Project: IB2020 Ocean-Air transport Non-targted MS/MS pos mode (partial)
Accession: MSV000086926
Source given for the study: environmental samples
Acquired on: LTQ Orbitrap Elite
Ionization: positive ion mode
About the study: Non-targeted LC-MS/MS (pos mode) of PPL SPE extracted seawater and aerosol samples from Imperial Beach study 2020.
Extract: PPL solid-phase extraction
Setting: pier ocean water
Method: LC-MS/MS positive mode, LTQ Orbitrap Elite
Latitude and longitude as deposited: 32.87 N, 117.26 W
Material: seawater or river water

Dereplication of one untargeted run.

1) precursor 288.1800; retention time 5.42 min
96.080	217	C6H10N+
114.091	999	C6H12NO+
129.054	91	C6H9O3+
129.090	250	C7H13O2+
146.117	202	C7H16NO2+
161.080	68	C7H13O4+
206.117	270	C12H16NO2+
224.127	780	C12H18NO3+
228.159	155	C12H22NO3+
256.153	555	C13H22NO4+
Annotation: C14H26NO5+; most likely C14H25NO5 as [M+H]+. No structure assigned. Class: Fatty Acyls.
Chance of each structure for C14H25NO5 [M+H]+: COC(=O)CCCCCNC(=O)CCCCCC(=O)O (in silico) 0.10 | COC(=O)CCCCCNC(=O)CCCCC(=O)OC (in silico) 0.05 | not listed 0.85

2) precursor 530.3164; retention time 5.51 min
89.059	95	C4H9O2+
129.054	45	C6H9O3+
133.085	106	C6H13O3+
143.070	23
155.070	119	C8H11O3+
173.080	63	C8H13O4+
187.096	999	C9H15O4+
201.112	33
217.106	48	C10H17O5+
261.132	57	C12H21O6+
Annotation: C23H48NO12+; most likely C23H44O12 as [M+NH4]+. No structure assigned.

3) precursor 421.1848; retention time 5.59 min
283.132	91	C18H19O3+
315.158	86	C19H23O4+
329.175	87
343.154	118	C20H23O5+
357.169	182	C21H25O5+
361.163	96	C20H25O6+
375.183	104
389.159	89	C21H25O7+
403.173	192	C22H27O7+
421.185	999	C22H29O8+ precursor
Annotation: C22H29O8+; most likely C22H28O8 as [M+H]+. No structure assigned.

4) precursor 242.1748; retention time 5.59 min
58.065	827
81.069	312	C6H9+
123.116	831	C9H15+
124.119	377
161.131	897	C12H17+
179.142	999	C12H19O+
189.126	414	C13H17O+
207.137	588	C13H19O2+
225.148	338	C13H21O3+
242.172	767	C13H24NO3+ precursor
Annotation: The ion is C13H24NO3+.

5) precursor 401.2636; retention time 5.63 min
114.091	345	C6H12NO+
115.094	22
129.090	30
146.117	62	C7H16NO2+
223.144	22
241.190	44	C13H25N2O2+
242.174	999	C13H24NO3+
243.177	156
259.200	105	C13H27N2O3+
369.237	60	C19H33N2O5+
Annotation: C20H37N2O6+; most likely C20H36N2O6 as [M+H]+. No structure assigned. Class: Fatty Acyls.
Chance of each structure for C20H36N2O6 [M+H]+: COC(=O)CCCCCNC(=O)CCCCCNC(=O)CCCCC(=O)OC (in silico) 0.14 | not listed 0.86

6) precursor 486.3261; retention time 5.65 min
89.059	216	C4H9O2+
97.100	78	C7H13+
125.095	337	C8H13O+
133.085	252	C6H13O3+
143.106	158	C8H15O2+
169.122	999	C10H17O2+
177.112	61	C8H17O4+
187.132	122	C10H19O3+
231.158	171	C12H23O4+
275.184	96
Annotation: C22H48NO10+; most likely C22H44O10 as [M+NH4]+. No structure assigned.

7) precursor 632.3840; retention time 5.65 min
89.059	171	C4H9O2+
133.085	155	C6H13O3+
183.100	47	C10H15O3+
184.073	44
201.111	999	C10H17O4+
215.127	88	C11H19O4+
227.127	68	C12H19O4+
245.137	312	C12H21O5+
289.164	210	C14H25O6+
333.190	59	C16H29O7+
Annotation: C28H58NO14+; most likely C28H54O14 as [M+NH4]+. No structure assigned.
Chance of each structure for C28H54O14 [M+NH4]+: O=C(CCCCCCC(=O)OCCOCCOCCOCCOCCO)OCCOCCOCCOCCOCCO (in silico) 0.13 | O=C(O)CCCCCCC(=O)OCCOCCOCCOCCOCCOCCOCCOCCOCCOCCO (in silico) 0.06 | not listed 0.81

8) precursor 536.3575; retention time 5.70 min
296.184	8
386.302	8
404.311	9
474.319	35	C28H44NO5+
492.325	8
500.333	37	C30H46NO5+
501.333	8
518.345	281	C30H48NO6+
519.348	82
536.356	999	C30H50NO7+ precursor
Annotation: Tentative composition C30H50NO7+.

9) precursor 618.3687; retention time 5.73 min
89.059	168	C4H9O2+
129.054	44	C6H9O3+
133.085	169	C6H13O3+
155.070	135	C8H11O3+
169.121	60	C10H17O2+
173.080	63	C8H13O4+
177.111	41	C8H17O4+
187.096	999	C9H15O4+
187.132	216	C10H19O3+
261.132	50	C12H21O6+
Annotation: C27H56NO14+; most likely C27H52O14 as [M+NH4]+. No structure assigned.
Chance of each structure for C27H52O14 [M+NH4]+: COC(=O)CCCCC(=O)OCCOCCOCCOCCOCCOCCOCCOCCOCCOCCO (in silico) 0.09 | COCCOCCOCCOCCOCCOCCOCCOCCOCCOCCOC(=O)CCCCC(=O)O 0.08 | not listed 0.83

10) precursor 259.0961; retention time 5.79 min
71.049	70	C4H7O+
187.038	57	C11H7O3+
189.054	675	C11H9O3+
195.080	115	C14H11O+
199.075	132	C13H11O2+
213.090	214	C14H13O2+
213.127	90
223.075	394	C15H11O2+
241.085	999	C15H13O3+
241.118	90
Annotation: C15H15O4+; most likely C15H14O4 as [M+H]+. No structure assigned.

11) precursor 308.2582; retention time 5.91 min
69.069	271	C5H9+
104.070	286	C4H10NO2+
116.070	259	C5H10NO2+
170.117	292	C9H16NO2+
172.133	417	C9H18NO2+
184.132	209	C10H18NO2+
238.179	437	C14H24NO2+
240.195	999	C14H26NO2+
276.122	45
308.257	749	C19H34NO2+ precursor
Annotation: The ion is C19H34NO2+.

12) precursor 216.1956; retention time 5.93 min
83.085	166	C6H11+
97.101	165	C7H13+
107.085	116	C8H11+
111.080	110	C7H11O+
121.101	121	C9H13+
125.096	122
163.148	999	C12H19+
181.158	599	C12H21O+
198.185	306	C12H24NO+
216.196	97	C12H26NO2+ precursor
Annotation: The ion is C12H26NO2+.

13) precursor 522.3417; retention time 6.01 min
110.096	165	C7H12N+
416.314	47	C26H42NO3+
417.318	15
434.325	244	C26H44NO4+
435.328	70
486.320	37	C29H44NO5+
487.322	12
504.330	256	C29H46NO6+
505.334	86
522.341	999	C29H48NO7+ precursor
Annotation: Tentative composition C29H48NO7+.

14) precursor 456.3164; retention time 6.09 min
89.059	195	C4H9O2+
121.101	93	C9H13+
133.085	195	C6H13O3+
139.111	416	C9H15O+
157.122	81	C9H17O2+
183.137	999	C11H19O2+
201.148	179	C11H21O3+
245.174	196	C13H25O4+
289.200	100
421.277	73	C21H41O8+
Annotation: C21H46NO9+; most likely C21H42O9 as [M+NH4]+. No structure assigned.
Chance of each structure for C21H42O9 [M+NH4]+: O=C(CCCCCCCCO)OCCOCCOCCOCCOCCOCCO (in silico) 0.07 | O=C(O)CCCCCCCCOCCOCCOCCOCCOCCOCCO (in silico) 0.03 | not listed 0.90

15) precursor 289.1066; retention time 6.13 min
163.038	999	C9H7O3+
171.044	66	C11H7O2+
183.080	192	C13H11O+
199.038	171	C12H7O3+
201.090	204	C13H13O2+
203.031	818
211.075	398	C14H11O2+
229.085	368	C14H13O3+
239.069	182	C15H11O3+
257.080	130	C15H13O4+
Annotation: The ion is C16H17O5+.

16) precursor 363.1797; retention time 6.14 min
257.154	64
285.148	82	C18H21O3+
299.164	121	C19H23O3+
303.122	57	C17H19O5+
303.159	76
317.175	133
327.159	92	C20H23O4+
345.132	65
345.169	206	C20H25O5+
363.178	999	C20H27O6+ precursor
Annotation: C20H27O6+; most likely C20H26O6 as [M+H]+. No structure assigned.

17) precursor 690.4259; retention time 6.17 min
89.059	142	C4H9O2+
133.085	139	C6H13O3+
177.111	24
215.127	999	C11H19O4+
241.142	46	C13H21O4+
259.153	238	C13H23O5+
303.179	160	C15H27O6+
347.204	34
Annotation: C31H64NO15+; most likely C31H60O15 as [M+NH4]+. No structure assigned.
Chance of each structure for C31H60O15 [M+NH4]+: O=C(O)CCCCCCCC(=O)OCCOCCOCCOCCOCCOCCOCCOCCOCCOCCOCCO (in silico) 0.20 | not listed 0.80

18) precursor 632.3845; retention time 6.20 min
89.059	129	C4H9O2+
133.085	125	C6H13O3+
143.070	38
169.085	88	C9H13O3+
187.096	57	C9H15O4+
201.111	999	C10H17O4+
215.126	45	C11H19O4+
275.149	41
306.241	38
534.379	55
Annotation: C28H58NO14+; most likely C28H54O14 as [M+NH4]+. No structure assigned.
Chance of each structure for C28H54O14 [M+NH4]+: COC(=O)CCCCCC(=O)OCCOCCOCCOCCOCCOCCOCCOCCOCCOCCO (in silico) 0.09 | O=C(O)CCCCCCC(=O)OCCOCCOCCOCCOCCOCCOCCOCCOCCOCCO (in silico) 0.03 | not listed 0.88

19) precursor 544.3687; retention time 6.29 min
89.059	340	C4H9O2+
98.097	78
121.101	124	C9H13+
133.085	362	C6H13O3+
139.111	521	C9H15O+
183.137	999	C11H19O2+
201.149	144
245.173	184	C13H25O4+
289.202	98
512.224	75
Annotation: C25H54NO11+; most likely C25H50O11 as [M+NH4]+. No structure assigned.

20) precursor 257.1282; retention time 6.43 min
212.106	108	C14H14NO+
219.028	94
228.088	232	C13H12N2O2+•
229.099	186
229.133	419	C14H17N2O+
239.070	30
239.117	29	C15H15N2O+
240.101	60	C15H14NO2+
242.104	310	C14H14N2O2+•
257.128	999	C15H17N2O2+ precursor
Annotation: The ion is C15H17N2O2+.

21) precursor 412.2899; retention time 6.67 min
89.059	390	C4H9O2+
97.101	237	C7H13+
125.096	915	C8H13O+
133.085	378	C6H13O3+
157.122	241	C9H17O2+
169.122	999	C10H17O2+
187.132	170	C10H19O3+
231.158	179
363.236	204	C18H35O7+
412.291	200	C19H42NO8+ precursor
Annotation: C19H42NO8+; most likely C19H38O8 as [M+NH4]+. No structure assigned.

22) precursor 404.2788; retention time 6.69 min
136.111	118	C9H14N+
154.122	36	C9H16NO+
257.153	7	C17H21O2+
304.226	41	C19H30NO2+
360.184	8
372.144	8
372.181	15
386.201	24
386.267	147	C24H36NO3+
404.277	999	C24H38NO4+ precursor
Annotation: The ion is C24H38NO4+.

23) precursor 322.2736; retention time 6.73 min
69.069	138	C5H9+
101.059	76	C5H9O2+
118.086	187	C5H12NO2+
130.086	190	C6H12NO2+
184.132	258	C10H18NO2+
186.148	272	C10H20NO2+
198.148	118	C11H20NO2+
252.195	307	C15H26NO2+
254.210	617	C15H28NO2+
322.273	999	C20H36NO2+ precursor
Annotation: C20H36NO2+; most likely C20H35NO2 as [M+H]+. No structure assigned.

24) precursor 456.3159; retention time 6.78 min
89.059	489	C4H9O2+
97.101	249	C7H13+
125.095	838	C8H13O+
133.085	496	C6H13O3+
143.106	123	C8H15O2+
157.121	332	C9H17O2+
169.121	999	C10H17O2+
177.111	126	C8H17O4+
187.132	110	C10H19O3+
231.158	205	C12H23O4+
Annotation: C21H46NO9+; most likely C21H42O9 as [M+NH4]+. No structure assigned.

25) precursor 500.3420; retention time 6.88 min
89.059	471	C4H9O2+
97.100	229	C7H13+
109.064	129	C7H9O+
125.095	999	C8H13O+
133.085	581	C6H13O3+
157.121	259	C9H17O2+
169.121	727	C10H17O2+
177.111	131	C8H17O4+
201.111	516	C10H17O4+
231.157	120
Annotation: C23H50NO10+; most likely C23H46O10 as [M+NH4]+. No structure assigned. Class: Fatty Acyls.
Chance of each structure for C23H46O10 [M+NH4]+: COC(=O)CCCCCCCOCCOCCOCCOCCOCCOCCOCCO (in silico) 0.15 | not listed 0.85

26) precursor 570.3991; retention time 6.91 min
156.101	110	C8H14NO2+
310.199	77	C17H28NO4+
328.210	54	C17H30NO5+
338.230	43	C19H32NO4+
478.350	47	C28H48NO5+
496.360	140	C28H50NO6+
516.367	29	C31H50NO5+
534.376	128	C31H52NO6+
552.387	472	C31H54NO7+
570.398	999	C31H56NO8+ precursor
Annotation: C31H56NO8+; most likely C31H55NO8 as [M+H]+. No structure assigned.

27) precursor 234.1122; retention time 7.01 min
100.039	108	C4H6NO2+
135.080	372	C9H11O+
145.101	106	C11H13+
147.080	200	C10H11O+
155.085	72	C12H11+
161.096	322	C11H13O+
173.095	999	C12H13O+
190.041	56
222.046	81
234.113	829	C13H16NO3+ precursor
Annotation: C13H16NO3+; most likely C13H15NO3 as [M+H]+. No structure assigned. Class: Phenol ethers.

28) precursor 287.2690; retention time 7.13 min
226.216	999	C14H28NO+
270.242	152	C16H32NO2+
287.268	236	C16H35N2O2+ precursor
Annotation: C16H35N2O2+; most likely C16H34N2O2 as [M+H]+. No structure assigned.
Chance of each structure for C16H34N2O2 [M+H]+: N-[2-(2-hydroxyethylamino)ethyl]dodecanamide, CCCCCCCCCCCC(=O)NCCNCCO 0.46 | not listed 0.54

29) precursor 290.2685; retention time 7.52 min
74.060	11	C3H8NO+
118.086	8	C5H12NO2+
122.081	41	C4H12NO3+
242.247	123	C15H32NO+
243.251	19
272.258	12	C16H34NO2+
290.268	999	C16H36NO3+ precursor
Annotation: C16H36NO3+; most likely C16H35NO3 as [M+H]+. No structure assigned.
Chance of each structure for C16H35NO3 [M+H]+: N,N-bis(2-hydroxyethyl)dodecan-1-amine oxide, CCCCCCCCCCCC[N+]([O-])(CCO)CCO 0.46 | not listed 0.54

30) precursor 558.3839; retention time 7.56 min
89.059	463	C4H9O2+
112.112	152
121.100	150	C9H13+
133.085	520	C6H13O3+
139.111	999	C9H15O+
171.137	244	C10H19O2+
177.111	121	C8H17O4+
183.137	509	C11H19O2+
215.127	144	C11H19O4+
332.294	97
Annotation: C26H56NO11+; most likely C26H52O11 as [M+NH4]+. No structure assigned. Class: Fatty Acyls.
Chance of each structure for C26H52O11 [M+NH4]+: COC(=O)CCCCCCCCOCCOCCOCCOCCOCCOCCOCCOCCO (in silico) 0.14 | not listed 0.86
